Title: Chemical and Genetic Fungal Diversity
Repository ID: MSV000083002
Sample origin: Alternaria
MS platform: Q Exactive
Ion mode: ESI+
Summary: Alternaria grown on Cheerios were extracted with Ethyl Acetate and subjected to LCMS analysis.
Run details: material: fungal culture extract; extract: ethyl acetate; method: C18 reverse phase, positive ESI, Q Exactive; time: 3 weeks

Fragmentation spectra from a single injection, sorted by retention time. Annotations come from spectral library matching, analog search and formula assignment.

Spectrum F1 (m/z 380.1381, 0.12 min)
380.138/100.00 = precursor|323.117/46.53 = C22H15N2O+ (C2H3NO lost)|132.080/25.39 = C9H10N+|91.054/15.71 = C7H7+|324.120/6.40|81.070/5.12|69.070/4.78|146.023/2.38|97.101/2.04|307.122/1.78 = C22H15N2+ (C2H3NO2 lost)|109.101/1.67|204.081/1.56 = C15H10N+ (C9H8N2O2 lost)|57.070/1.46|95.085/1.45|249.066/1.43 = C15H9N2O2+ (C9H9N lost)|321.100/1.43 = C22H13N2O+ (C2H5NO lost)|145.101/1.41|349.096/1.41 = C23H13N2O2+ (CH5N lost)
Interpretation: Level 3: C24H17N3O2 | [M+H]+ | Benzomalvin B or isomer | CN1C(=O)c2ccccc2-n2c(nc3ccccc3c2=O)C1=Cc1ccccc1

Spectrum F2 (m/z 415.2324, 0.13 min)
58.065/100.00 = C3H8N+|312.170/49.12 = C18H22N3O2+ (C4H9NO2 lost)|171.149/22.23 = C9H19N2O+|415.233/20.76 = precursor|256.180/20.54 = C16H22N3+ (C6H9NO4 lost)|119.085/17.24|189.102/15.47 = C11H13N2O+|302.149/14.97 = C16H20N3O3+ (C6H11NO lost)|199.144/14.77 = C10H19N2O2+|217.097/14.28 = C12H13N2O2+ (C10H18N2O2 lost)|330.180/12.37 = C18H24N3O3+ (C4H7NO lost)|132.081/10.82 = C9H10N+|358.211/9.39 = C20H28N3O3+ (C2H3NO lost)|238.154/9.22 = C12H20N3O2+ (C10H11NO2 lost)|86.096/7.14 = C5H12N+|313.173/6.67|214.107/5.35|115.086/4.86 = C5H11N2O+
Interpretation: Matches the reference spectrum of Tentoxin. Formula C22H30N4O4, ion [M+H]+, structure CC(C)CC1NC(=O)C(C)N(C)C(=O)CNC(=O)C(=Cc2ccccc2)N(C)C1=O. Regioisomers cannot be ruled out by MS2.

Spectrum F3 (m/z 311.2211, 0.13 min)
293.210/100.00 = C18H29O3+ (H2O lost)|292.227/50.20|81.070/44.78 = C6H9+|67.054/37.04 = C5H7+|95.085/29.78 = C7H11+|57.070/29.02 = C4H9+|69.070/26.68 = C5H9+|97.101/25.54 = C7H13+|71.085/24.12 = C5H11+|83.085/21.88 = C6H11+|109.101/20.30 = C8H13+|55.054/19.95 = C4H7+|93.070/18.18 = C7H9+|275.200/16.81 = C18H27O2+ (2 H2O lost)|135.116/16.68 = C10H15+ (C8H16O4 lost)|107.085/14.98 = C8H11+|79.054/13.98 = C6H7+|125.096/12.99 = C8H13O+ (C10H18O3 lost)
Interpretation: Composition C18H31O4+; not identified further. Estimated probability 1.00.

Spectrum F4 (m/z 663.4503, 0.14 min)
495.265/100.00 = C30H40O4P+ (C12H24 lost)|439.201/81.74 = C26H32O4P+|551.329/55.86 = C34H48O4P+ (C8H16 lost)|383.139/48.39 = C22H24O4P+|607.390/38.65 = C38H56O4P+ (C4H8 lost)|496.271/19.90|57.070/17.27|327.077/14.67 = C18H16O4P+|552.335/8.25|440.203/7.91|663.451/4.40 = precursor|384.141/3.88|439.145/3.59|608.392/3.34|251.045/2.65|465.970/2.53|284.080/2.46|307.107/2.35
Interpretation: Neutral formula C42H63O4P ([M+H]+); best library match Tris(2,4-di-tert-butylphenyl)phosphate, SMILES CC(C)(C)c1ccc(OP(=O)(Oc2ccc(C(C)(C)C)cc2C(C)(C)C)Oc2ccc(C(C)(C)C)cc2C(C)(C)C)c(C(C)(C)C)c1.

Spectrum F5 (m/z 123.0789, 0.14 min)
81.070/100.00 = C6H9+ (C2H2O lost)|82.052/78.91|95.049/71.00 = C6H7O+ (C2H4 lost)|67.054/50.54 = C5H7+ (C3H4O lost)|79.054/28.59 = C6H7+ (C2H4O lost)|123.080/20.78 = precursor|95.085/16.80 = C7H11+ (CO lost)|96.044/9.75|55.018/7.28 = C3H3O+ (C5H8 lost)|105.033/6.52|55.054/5.80 = C4H7+ (C4H4O lost)|80.049/4.69|53.039/3.98|96.052/3.69|95.013/3.66|82.073/3.32|83.056/3.19|57.070/3.17
Interpretation: Composition C8H11O+; not identified further. Estimated probability 0.92.

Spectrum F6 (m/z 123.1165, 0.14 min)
81.070/100.00 = C6H9+ (C3H6 lost)|82.052/79.20|95.049/70.46|67.054/50.54 = C5H7+ (C4H8 lost)|123.116/32.13|79.054/26.78 = C6H7+ (C3H8 lost)|95.085/15.75 = C7H11+ (C2H4 lost)|55.018/7.90|96.044/7.82|55.054/5.79 = C4H7+ (C5H8 lost)|105.033/5.74|53.039/4.20 = C4H5+ (C5H10 lost)|82.073/3.99|80.049/3.89|95.013/3.69|93.070/3.15|57.070/3.12|83.056/2.89
Interpretation: Composition C9H15+; not identified further. Estimated probability 0.98.

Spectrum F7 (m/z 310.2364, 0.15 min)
310.237/100.00 = precursor|292.226/42.50 = C18H30NO2+ (H2O lost)|293.210/39.11 = C18H29O3+ (NH3 lost)|81.070/35.01 = C6H9+|67.054/34.25 = C5H7+|95.085/19.71 = C7H11+|69.070/19.15 = C5H9+|83.085/17.65 = C6H11+|109.101/15.53 = C8H13+|97.101/14.62 = C7H13+|71.085/14.33 = C5H11+|107.085/13.72 = C8H11+|57.070/13.64 = C4H9+|93.070/13.17 = C7H9+|121.101/10.15|55.054/8.78 = C4H7+|79.054/8.23 = C6H7+|97.065/8.22 = C6H9O+
Interpretation: Composition C18H32NO3+; not identified further. Estimated probability 1.00.

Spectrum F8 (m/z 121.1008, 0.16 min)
93.070/100.00 = C7H9+ (C2H4 lost)|121.101/50.05|79.054/43.14 = C6H7+ (C3H6 lost)|91.054/25.76 = C7H7+ (C2H6 lost)|65.039/11.83 = C5H5+ (C4H8 lost)|95.049/11.44|103.054/11.33|55.054/8.61 = C4H7+ (C5H6 lost)|105.070/6.99 = C8H9+ (CH4 lost)|67.054/6.91 = C5H7+ (C4H6 lost)|94.073/6.73|53.039/4.73 = C4H5+ (C5H8 lost)|93.033/4.18|94.065/3.73|55.018/3.24|80.057/2.34|111.044/2.33|105.044/2.21
Interpretation: Composition C9H13+; not identified further. May be an in-source fragment. Estimated probability 1.00.

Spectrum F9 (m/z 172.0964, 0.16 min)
172.096/100.00 = precursor|55.054/35.45 = C4H7+ (C4H7NO3 lost)|69.070/35.40 = C5H9+ (C3H5NO3 lost)|83.085/29.15 = C6H11+ (C2H3NO3 lost)|89.071/28.15|81.070/28.05 = C6H9+ (C2H5NO3 lost)|57.070/27.81 = C4H9+ (C4H5NO3 lost)|102.018/26.66 = C3H4NO3+ (C5H10 lost)|97.101/23.94 = C7H13+ (CHNO3 lost)|72.044/18.69 = C3H6NO+ (C5H8O2 lost)|109.101/18.69|67.054/16.80 = C5H7+ (C3H7NO3 lost)|107.085/13.10|127.075/12.10 = C7H11O2+ (CH3NO lost)|71.085/11.65 = C5H11+ (C3H3NO3 lost)|85.065/11.29 = C5H9O+ (C3H5NO2 lost)|95.085/11.05 = C7H11+ (CH3NO3 lost)|125.096/10.19
Interpretation: Composition C8H14NO3+; not identified further. Estimated probability 0.99.

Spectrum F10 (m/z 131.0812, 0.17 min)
85.076/100.00 = C4H9N2+ (CH2O2 lost)|131.083/99.65 = precursor|103.054/61.19|90.055/51.02 = C3H8NO2+ (C2H3N lost)|114.055/27.86 = C5H8NO2+ (NH3 lost)|85.028/26.35 = C4H5O2+ (CH6N2 lost)|86.060/24.82 = C4H8NO+ (CH3NO lost)|88.004/23.81|95.085/22.76|69.070/22.70|91.054/15.95|67.054/14.95|97.009/14.45|89.059/12.10 = C4H9O2+ (CH2N2 lost)|86.096/12.09|57.034/10.85 = C3H5O+ (C2H6N2O lost)|125.961/10.01|71.049/9.69 = C4H7O+ (CH4N2O lost)
Interpretation: Composition C5H11N2O2+; not identified further. Estimated probability 1.00.

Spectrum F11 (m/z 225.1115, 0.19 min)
123.044/100.00 = C7H7O2+ (C5H10O2 lost)|95.085/78.08 = C7H11+ (C5H6O4 lost)|81.070/71.00 = C6H9+ (C6H8O4 lost)|109.101/58.30 = C8H13+ (C4H4O4 lost)|69.070/54.69 = C5H9+ (C7H8O4 lost)|189.163/52.00|225.109/48.05|165.090/45.70 = C10H13O2+ (C2H4O2 lost)|57.070/40.65 = C4H9+ (C8H8O4 lost)|83.085/37.45 = C6H11+ (C6H6O4 lost)|133.101/34.74 = C10H13+ (C2H4O4 lost)|119.085/34.67 = C9H11+ (C3H6O4 lost)|207.174/34.25|67.054/32.79 = C5H7+ (C7H10O4 lost)|95.049/31.08 = C6H7O+ (C6H10O3 lost)|93.070/30.13 = C7H9+ (C5H8O4 lost)|207.101/29.96 = C12H15O3+ (H2O lost)|71.085/29.61 = C5H11+ (C7H6O4 lost)
Interpretation: Composition C12H17O4+; not identified further. Estimated probability 0.94.

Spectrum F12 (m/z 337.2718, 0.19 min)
95.085/100.00 = C7H11+|81.070/89.21 = C6H9+|83.085/60.60 = C6H11+|69.070/57.57 = C5H9+|67.054/56.84 = C5H7+|337.273/56.20 = precursor|109.101/54.15 = C8H13+|97.101/41.94 = C7H13+|93.070/37.35 = C7H9+|121.101/33.76|57.070/31.91 = C4H9+|123.116/29.96|55.054/29.05 = C4H7+|149.132/28.91 = C11H17+ (C10H20O3 lost)|71.085/21.35 = C5H11+|263.236/20.80 = C18H31O+ (C3H6O2 lost)|107.085/20.62 = C8H11+|135.117/20.01 = C10H15+
Interpretation: Composition C21H37O3+; not identified further. Estimated probability 1.00.

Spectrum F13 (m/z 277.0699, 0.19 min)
231.065/100.00 = C13H11O4+ (CH2O2 lost)|259.060/84.28 = C14H11O5+ (H2O lost)|233.080/54.05 = C13H13O4+ (CO2 lost)|203.070/45.61 = C12H11O3+ (C2H2O3 lost)|205.085/22.18 = C12H13O3+ (C2O3 lost)|277.070/20.51 = precursor|165.065/13.39|175.075/11.83 = C11H11O2+ (C3H2O4 lost)|177.090/11.66 = C11H13O2+ (C3O4 lost)|217.085/9.81|81.070/8.20 = C6H9+ (C8H4O6 lost)|93.070/8.02 = C7H9+ (C7H4O6 lost)|258.084/7.60|232.068/7.59|121.101/7.05|260.063/7.04|107.085/6.42|95.085/5.72
Interpretation: Likely formula C14H12O6 ([M+H]+, ion C14H13O6+). Estimated probability 0.95.

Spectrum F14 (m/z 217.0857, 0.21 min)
217.085/100.00 = precursor|189.090/18.51 = C12H13O2+ (CO lost)|175.075/16.72 = C11H11O2+ (C2H2O lost)|161.096/11.90 = C11H13O+ (C2O2 lost)|185.059/9.81 = C12H9O2+ (CH4O lost)|73.028/8.07 = C3H5O2+ (C10H8O lost)|119.085/7.58 = C9H11+ (C4H2O3 lost)|121.101/7.35|174.101/7.22|105.070/6.96 = C8H9+ (C5H4O3 lost)|161.059/6.71 = C10H9O2+ (C3H4O lost)|189.054/6.63 = C11H9O3+ (C2H4 lost)|91.054/6.32 = C7H7+ (C6H6O3 lost)|174.068/6.29 = C11H10O2+•|81.070/5.95 = C6H9+ (C7H4O3 lost)|62.060/5.78|107.085/5.76|111.044/5.52 = C6H7O2+ (C7H6O lost)
Interpretation: Composition C13H13O3+; not identified further. Estimated probability 1.00.

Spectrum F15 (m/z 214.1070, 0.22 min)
172.096/100.00 = C8H14NO3+ (C2H2O lost)|214.107/16.21 = precursor|57.070/10.06 = C4H9+ (C6H7NO4 lost)|86.096/7.32 = C5H12N+ (C5H4O4 lost)|85.065/7.11 = C5H9O+ (C5H7NO3 lost)|173.100/4.36|154.086/2.91|102.018/2.87|151.075/2.57|129.091/2.49|153.054/2.34|155.070/2.26|81.070/2.24|95.085/1.75|169.085/1.74|69.070/1.73|144.102/1.67|149.940/1.62
Interpretation: Composition C10H16NO4+; not identified further. Estimated probability 1.00.

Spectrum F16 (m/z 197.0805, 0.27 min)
197.080/100.00 = precursor|137.059/72.36 = C8H9O2+ (C2H4O2 lost)|109.064/30.47 = C7H9O+ (C3H4O3 lost)|81.070/26.76 = C6H9+ (C4H4O4 lost)|153.090/15.45 = C9H13O2+ (CO2 lost)|151.075/9.77 = C9H11O2+ (CH2O2 lost)|125.023/8.75 = C6H5O3+ (C4H8O lost)|133.064/8.47 = C9H9O+ (CH2O2 + H2O lost)|181.085/7.76|142.049/6.75|179.070/5.88 = C10H11O3+ (H2O lost)|125.059/5.49 = C7H9O2+ (C3H4O2 lost)|139.039/5.41 = C7H7O3+ (C3H6O lost)|105.070/5.35 = C8H9+ (C2H4O4 lost)|180.101/4.43|139.075/3.28 = C8H11O2+ (C2H2O2 lost)|138.063/3.20|123.080/3.11 = C8H11O+ (C2H2O3 lost)
Interpretation: Likely formula C10H12O4 ([M+H]+, ion C10H13O4+). Estimated probability 0.93.

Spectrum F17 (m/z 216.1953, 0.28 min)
216.195/100.00 = precursor|116.107/40.89 = C6H14NO+ (C6H12O lost)|76.076/22.61 = C3H10NO+ (C9H16O lost)|139.072/4.71|74.096/3.30 = C4H12N+ (C8H14O2 lost)|151.072/2.82|85.065/2.37 = C5H9O+ (C7H17NO lost)|123.116/1.87|144.065/1.51|140.077/1.51|160.133/1.47|152.077/1.27|117.110/1.20|57.070/0.96|84.081/0.89|116.070/0.80|198.112/0.67|102.091/0.63
Interpretation: Likely formula C12H25NO2 ([M+H]+, ion C12H26NO2+). Estimated probability 0.97.
Structure candidates for C12H25NO2 [M+H]+, most likely first: 1-(2-hydroxypropyl)-2,2,6,6-tetramethylpiperidin-4-ol, CC(O)CN1C(C)(C)CC(O)CC1(C)C (0.30) | 1-(3-hydroxypropyl)-2,2,6,6-tetramethylpiperidin-4-ol, CC1(C)CC(O)CC(C)(C)N1CCCO (in silico) (0.08) | 1-(2-methoxyethyl)-2,2,6,6-tetramethylpiperidin-4-ol, COCCN1C(C)(C)CC(O)CC1(C)C (0.04) | not listed (0.58)

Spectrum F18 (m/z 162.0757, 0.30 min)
144.065/100.00 = C6H10NO3+ (H2O lost)|102.055/55.18 = C4H8NO2+ (C2H4O2 lost)|103.039/16.70 = C4H7O3+ (C2H5NO lost)|90.055/16.36 = C3H8NO2+ (C3H4O2 lost)|126.055/16.27 = C6H8NO2+ (2 H2O lost)|72.044/15.70 = C3H6NO+ (C3H6O3 lost)|145.064/14.97|60.081/13.00 = C3H10N+ (C3H2O4 lost)|116.070/12.61 = C5H10NO2+ (CH2O2 lost)|84.044/10.52 = C4H6NO+ (C2H6O3 lost)|117.069/10.13|98.060/8.14 = C5H8NO+ (CH2O2 + H2O lost)|74.060/7.76 = C3H8NO+ (C3H4O3 lost)|162.076/7.61 = precursor|135.080/6.87|156.957/5.47|79.054/5.22|102.091/4.43
Interpretation: Likely formula C6H11NO4 ([M+H]+, ion C6H12NO4+). Estimated probability 0.90.

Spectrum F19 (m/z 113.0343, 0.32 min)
113.034/100.00 = precursor|70.029/22.88 = C3H4NO+ (HNCO lost)|96.008/13.93 = C4H2NO2+ (NH3 lost)|69.033/4.89|95.024/2.13 = C4H3N2O+ (H2O lost)|67.054/1.15|72.937/1.02|95.049/0.77|96.080/0.67|71.049/0.66
Interpretation: [M+H]+, C4H4N2O2, O=c1cc[nH]c(=O)[nH]1, Uracil [level 2]

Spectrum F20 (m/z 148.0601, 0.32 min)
84.044/100.00 = C4H6NO+ (CH2O2 + H2O lost)|130.050/35.55 = C5H8NO3+ (H2O lost)|102.055/34.45 = C4H8NO2+ (CH2O2 lost)|148.060/9.17 = precursor|85.048/3.85|93.070/3.34|84.081/3.15|130.122/2.98|85.028/2.40 = C4H5O2+ (CH5NO2 lost)|131.052/2.15|121.064/2.14|91.054/1.97|130.086/1.96|103.053/1.93|56.050/1.82 = C3H6N+ (C2H4O4 lost)|121.101/1.53|131.085/1.26|105.070/1.17
Interpretation: glutamic acid, C5H9NO4, [M+H]+, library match (level 2). SMILES NC(CCC(=O)O)C(=O)O Isomers are not excluded.

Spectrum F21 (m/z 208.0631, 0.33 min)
144.065/100.00 = C6H10NO3+ (CH4OS lost)|98.060/28.91 = C5H8NO+ (C2H6O3S lost)|120.081/9.87|166.053/9.47 = C5H12NO3S+ (C2H2O lost)|84.960/8.68|148.075/8.19|191.070/7.84|149.023/7.53|151.039/7.42|101.060/6.44 = C5H9O2+ (C2H5NO2S lost)|56.050/6.26 = C3H6N+ (C4H8O4S lost)|108.044/5.54 = C6H6NO+ (CH8O3S lost)|135.044/5.48|208.065/5.44 = precursor|83.049/5.37 = C5H7O+ (C2H7NO3S lost)|124.073/5.09|74.023/4.80 = C2H4NO2+ (C5H10O2S lost)|167.070/4.76
Interpretation: Likely formula C7H13NO4S ([M+H]+, ion C7H14NO4S+). Estimated probability 0.96.

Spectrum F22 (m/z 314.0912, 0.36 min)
136.061/100.00 = C5H6N5+ (C6H10O4S lost)|97.028/49.51 = C5H5O2+|314.091/12.09 = precursor|227.142/7.41|175.111/6.05|164.056/5.53 = C6H6N5O+ (C5H10O3S lost)|296.080/4.35|143.016/3.63 = C6H7O2S+ (C5H9N5O2 lost)|178.072/3.32 = C7H8N5O+ (C4H8O3S lost)|179.037/2.94|196.992/2.83|144.102/2.78|137.066/2.29|283.205/1.98|228.146/1.86|161.026/1.61|223.148/1.49|98.032/1.32
Interpretation: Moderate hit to 5'-Deoxy-5'-(methylsulfinyl)adenosine, C1(O)C(O)C(CS(C)=O)OC1n1cnc2c(N)ncnc21; C11H15N5O4S as [M+H]+. The formula is firmer than the structure.

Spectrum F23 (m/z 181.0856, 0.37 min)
141.054/100.00 = C7H9O3+ (C3H4 lost)|123.044/20.95 = C7H7O2+ (C3H6O lost)|165.091/18.73|113.963/15.86|151.072/14.37|131.974/5.78|142.058/5.14|159.969/4.74|141.958/3.59|111.044/3.42|95.049/3.18|136.075/3.05|72.937/2.46|109.101/2.30|137.096/2.29|123.080/2.20|67.054/2.19|139.075/2.07
Interpretation: Composition C10H13O3+; not identified further. Estimated probability 0.99.

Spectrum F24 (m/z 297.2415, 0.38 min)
81.070/100.00 = C6H9+|95.085/84.18 = C7H11+|279.231/84.18 = C18H31O2+ (H2O lost)|71.085/75.29 = C5H11+|99.080/70.26 = C6H11O+ (C12H22O2 lost)|196.992/68.26|67.054/51.86 = C5H7+|136.062/50.44|184.991/48.46|109.101/47.29 = C8H13+ (C10H20O3 lost)|69.070/43.29 = C5H9+|121.101/40.36|179.013/38.18|97.101/37.92 = C7H13+|135.117/36.69 = C10H15+ (C8H18O3 lost)|147.116/36.52 = C11H15+ (C7H18O3 lost)|136.076/35.01|107.086/34.28 = C8H11+ (C10H22O3 lost)
Interpretation: Composition C18H33O3+; not identified further. Estimated probability 1.00.

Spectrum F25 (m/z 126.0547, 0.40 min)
126.055/100.00 = precursor|81.033/24.79 = C5H5O+ (CH3NO lost)|109.028/18.21 = C6H5O2+ (NH3 lost)|84.959/8.86|110.023/8.23 = C5H4NO2+ (CH4 lost)|81.070/7.62|96.008/7.34 = C4H2NO2+ (C2H6 lost)|85.051/5.38|79.054/3.95|84.044/3.42 = C4H6NO+ (C2H2O lost)|53.039/3.31 = C4H5+ (C2H3NO2 lost)|109.064/3.23|97.065/3.02|102.970/2.79|83.049/2.77 = C5H7O+ (HNCO lost)|109.039/2.65|98.060/2.59 = C5H8NO+ (CO lost)|99.044/2.50 = C5H7O2+ (HCN lost)
Interpretation: Composition C6H8NO2+; not identified further. Estimated probability 0.97.

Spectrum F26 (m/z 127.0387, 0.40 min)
127.039/100.00 = precursor|81.033/63.86 = C5H5O+ (CH2O2 lost)|109.028/53.59 = C6H5O2+ (H2O lost)|110.023/29.86|96.008/23.85|81.070/19.40|85.051/16.68|84.044/11.87|82.065/9.12|53.039/8.39 = C4H5+ (C2H2O3 lost)|109.065/8.14|99.044/7.04 = C5H7O2+ (CO lost)|109.039/6.74|85.028/6.40 = C4H5O2+ (C2H2O lost)|71.049/6.07 = C4H7O+ (C2O2 lost)|70.029/5.43|100.075/5.19|110.060/5.00
Interpretation: Composition C6H7O3+; not identified further. Estimated probability 1.00.

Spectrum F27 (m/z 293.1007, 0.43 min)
257.080/100.00 = C15H13O4+ (2 H2O lost)|229.085/28.00 = C14H13O3+ (CH2O2 + H2O lost)|275.091/27.91 = C15H15O5+ (H2O lost)|201.090/8.58 = C13H13O2+ (C2H4O4 lost)|258.084/7.36|239.070/6.84 = C15H11O3+ (3 H2O lost)|213.091/5.69 = C14H13O2+ (CH4O4 lost)|124.041/5.61|125.061/5.54|153.054/5.29|123.057/5.24|211.075/5.11 = C14H11O2+ (CH6O4 lost)|231.101/4.98 = C14H15O3+ (CH2O3 lost)|141.054/4.17|139.039/4.07|197.059/3.76 = C13H9O2+ (C2H8O4 lost)|215.070/3.67 = C13H11O3+ (C2H6O3 lost)|156.138/3.47
Interpretation: Tentative: Altenuene (C15H16O6, [M+H]+), COc1cc(O)c2c(c1)C1=CC(O)C(O)CC1(C)OC2=O, or a close isomer.

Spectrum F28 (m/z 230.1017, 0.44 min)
169.085/100.00 = C9H13O3+ (CH3NO2 lost)|84.081/93.55 = C5H10N+ (C5H6O5 lost)|166.049/81.10 = C8H8NO3+ (C2H8O2 lost)|107.049/77.54 = C7H7O+ (C3H9NO4 lost)|151.073/71.48|183.101/71.04|124.039/57.47 = C6H6NO2+ (C4H10O3 lost)|126.091/45.12 = C7H12NO+ (C3H4O4 lost)|109.101/41.50 = C8H13+ (C2H3NO5 lost)|125.059/39.79 = C7H9O2+ (C3H7NO3 lost)|123.080/35.62 = C8H11O+ (C2H5NO4 lost)|213.075/32.74 = C10H13O5+ (NH3 lost)|67.054/31.67 = C5H7+ (C5H9NO5 lost)|153.054/30.81 = C8H9O3+ (C2H7NO2 lost)|195.064/28.17 = C10H11O4+ (H2O + NH3 lost)|201.112/24.82|142.086/22.45 = C7H12NO2+ (C3H4O3 lost)|123.055/21.94
Interpretation: Composition C10H16NO5+; not identified further. Estimated probability 0.99.
Structure candidates for C10H15NO5 [M+H]+, most likely first: 2-(3-methylbut-2-enoylamino)pentanedioic acid, CC(C)=CC(=O)NC(CCC(=O)O)C(=O)O (0.05) | 2-(pent-4-enoylamino)pentanedioic acid, C=CCCC(=O)NC(CCC(=O)O)C(=O)O (0.04) | 2-(2-methylbut-2-enoylamino)pentanedioic acid, CC=C(C)C(=O)NC(CCC(=O)O)C(=O)O (0.03) | not listed (0.88)

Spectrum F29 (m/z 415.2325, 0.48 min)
58.065/100.00 = C3H8N+|256.180/38.26 = C16H22N3+ (C6H9NO4 lost)|312.170/38.09 = C18H22N3O2+ (C4H9NO2 lost)|189.102/17.50 = C11H13N2O+|119.085/15.34|302.150/15.09|171.149/14.59 = C9H19N2O+|132.080/13.68 = C9H10N+|214.107/13.68|217.097/8.49 = C12H13N2O2+ (C10H18N2O2 lost)|415.235/6.85 = precursor|330.180/5.43 = C18H24N3O3+ (C4H7NO lost)|199.144/5.04 = C10H19N2O2+|200.091/5.03|86.096/4.94 = C5H12N+|102.091/4.53|238.154/4.28 = C12H20N3O2+ (C10H11NO2 lost)|313.172/4.07
Interpretation: [M+H]+ of C22H30N4O4. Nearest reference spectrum Tentoxin, CC(C)CC1NC(=O)C(C)N(C)C(=O)CNC(=O)C(=Cc2ccccc2)N(C)C1=O; the fit is partial, so an isomer is as likely.
